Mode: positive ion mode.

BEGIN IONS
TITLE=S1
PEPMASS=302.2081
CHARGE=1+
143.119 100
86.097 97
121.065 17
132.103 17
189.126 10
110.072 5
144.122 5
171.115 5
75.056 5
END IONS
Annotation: Likely formula C14H27N3O4 ([M+H]+, ion C14H28N3O4+). Estimated probability 0.97. RT 3.4 min.
Structure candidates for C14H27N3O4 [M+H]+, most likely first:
- Gly-Ile-Ile, CCC(C)C(NC(=O)C(NC(=O)CN)C(C)CC)C(=O)O 17%
- Gly-Leu-Ile, CCC(C)C(NC(=O)C(CC(C)C)NC(=O)CN)C(=O)O 5%
- Gly-Ile-Leu, CCC(C)C(NC(=O)CN)C(=O)NC(CC(C)C)C(=O)O 4%
- none of these 74%
Peak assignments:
- m/z 75.056 C2H7N2O+
- m/z 86.097 C5H12N+
- m/z 110.072 C5H8N3+
- m/z 121.065 C8H9O+
- m/z 132.103 C6H14NO2+
- m/z 143.119 C7H15N2O+
- m/z 171.115 C8H15N2O2+
- m/z 189.126 C8H17N2O3+

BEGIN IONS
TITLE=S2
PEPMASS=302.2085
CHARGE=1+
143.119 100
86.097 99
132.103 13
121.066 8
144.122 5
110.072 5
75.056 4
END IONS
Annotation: Likely formula C14H27N3O4 ([M+H]+, ion C14H28N3O4+). Estimated probability 0.98. RT 3.4 min.
Structure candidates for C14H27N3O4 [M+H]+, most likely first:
- Gly-Ile-Ile, CCC(C)C(NC(=O)C(NC(=O)CN)C(C)CC)C(=O)O 17%
- Gly-Leu-Ile, CCC(C)C(NC(=O)C(CC(C)C)NC(=O)CN)C(=O)O 5%
- Gly-Ile-Leu, CCC(C)C(NC(=O)CN)C(=O)NC(CC(C)C)C(=O)O 4%
- none of these 74%
Peak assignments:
- m/z 75.056 C2H7N2O+
- m/z 86.097 C5H12N+
- m/z 110.072 C5H8N3+
- m/z 121.066 C8H9O+
- m/z 132.103 C6H14NO2+
- m/z 143.119 C7H15N2O+

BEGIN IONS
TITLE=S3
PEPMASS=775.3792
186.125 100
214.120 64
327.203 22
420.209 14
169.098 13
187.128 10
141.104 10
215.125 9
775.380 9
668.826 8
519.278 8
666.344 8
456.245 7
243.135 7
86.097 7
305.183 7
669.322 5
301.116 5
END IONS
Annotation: Unassigned. RT 3.4 min.

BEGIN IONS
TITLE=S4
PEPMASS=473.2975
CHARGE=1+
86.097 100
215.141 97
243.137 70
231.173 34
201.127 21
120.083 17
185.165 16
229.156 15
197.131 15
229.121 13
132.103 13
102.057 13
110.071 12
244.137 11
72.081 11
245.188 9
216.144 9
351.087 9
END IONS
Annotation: Likely formula C22H40N4O7 ([M+H]+, ion C22H41N4O7+). Estimated probability 0.97. RT 3.7 min.
Peak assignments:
- m/z 72.081 C4H10N+
- m/z 86.097 C5H12N+
- m/z 102.057 C4H8NO2+
- m/z 132.103 C6H14NO2+
- m/z 185.165 C10H21N2O+
- m/z 197.131 C10H17N2O2+
- m/z 201.127 C12H15N3+•
- m/z 215.141 C10H19N2O3+
- m/z 229.121 C10H17N2O4+
- m/z 229.156 C11H21N2O3+
- m/z 231.173 C11H23N2O3+
- m/z 243.137 C11H19N2O4+
- m/z 245.188 C12H25N2O3+

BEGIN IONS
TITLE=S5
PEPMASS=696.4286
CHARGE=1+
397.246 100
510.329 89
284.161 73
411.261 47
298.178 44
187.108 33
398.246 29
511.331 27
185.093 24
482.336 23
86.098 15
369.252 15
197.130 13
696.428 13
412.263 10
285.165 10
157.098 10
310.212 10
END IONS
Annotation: Likely formula C33H57N7O9 ([M+H]+, ion C33H58N7O9+). Estimated probability 0.98. RT 3.8 min.
Peak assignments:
- m/z 86.098 C5H12N+
- m/z 157.098 C7H13N2O2+
- m/z 185.093 C8H13N2O3+
- m/z 187.108 C8H15N2O3+
- m/z 197.130 C10H17N2O2+
- m/z 310.212 C11H28N5O5+
- m/z 696.428 precursor

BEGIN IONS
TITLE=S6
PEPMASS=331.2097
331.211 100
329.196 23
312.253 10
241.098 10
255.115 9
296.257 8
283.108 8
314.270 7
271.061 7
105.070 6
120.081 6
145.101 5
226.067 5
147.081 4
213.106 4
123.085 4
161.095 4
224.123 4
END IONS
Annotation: Unknown. RT 4.1 min.

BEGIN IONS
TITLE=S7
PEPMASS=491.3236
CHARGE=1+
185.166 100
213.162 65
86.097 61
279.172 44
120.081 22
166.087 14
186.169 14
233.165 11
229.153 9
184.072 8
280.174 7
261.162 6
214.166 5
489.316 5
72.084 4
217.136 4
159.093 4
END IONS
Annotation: Likely formula C26H42N4O5 ([M+H]+, ion C26H43N4O5+). Class: Polypeptides. Estimated probability 0.96. RT 4.2 min.
Peak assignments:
- m/z 86.097 C5H12N+
- m/z 120.081 C8H10N+
- m/z 159.093 C10H11N2+
- m/z 166.087 C9H12NO2+
- m/z 184.072 C7H10N3O3+
- m/z 185.166 C10H21N2O+
- m/z 213.162 C11H21N2O2+
- m/z 217.136 C13H17N2O+
- m/z 233.165 C14H21N2O+
- m/z 261.162 C15H21N2O2+
- m/z 279.172 C15H23N2O3+

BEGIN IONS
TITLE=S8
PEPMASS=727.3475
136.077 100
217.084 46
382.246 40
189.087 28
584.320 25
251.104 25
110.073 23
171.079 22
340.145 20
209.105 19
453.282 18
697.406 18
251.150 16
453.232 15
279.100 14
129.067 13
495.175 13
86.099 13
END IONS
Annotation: Unknown. RT 4.5 min.

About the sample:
Sample origin: Mus musculus
Mass spectrometer: maXis
Preparation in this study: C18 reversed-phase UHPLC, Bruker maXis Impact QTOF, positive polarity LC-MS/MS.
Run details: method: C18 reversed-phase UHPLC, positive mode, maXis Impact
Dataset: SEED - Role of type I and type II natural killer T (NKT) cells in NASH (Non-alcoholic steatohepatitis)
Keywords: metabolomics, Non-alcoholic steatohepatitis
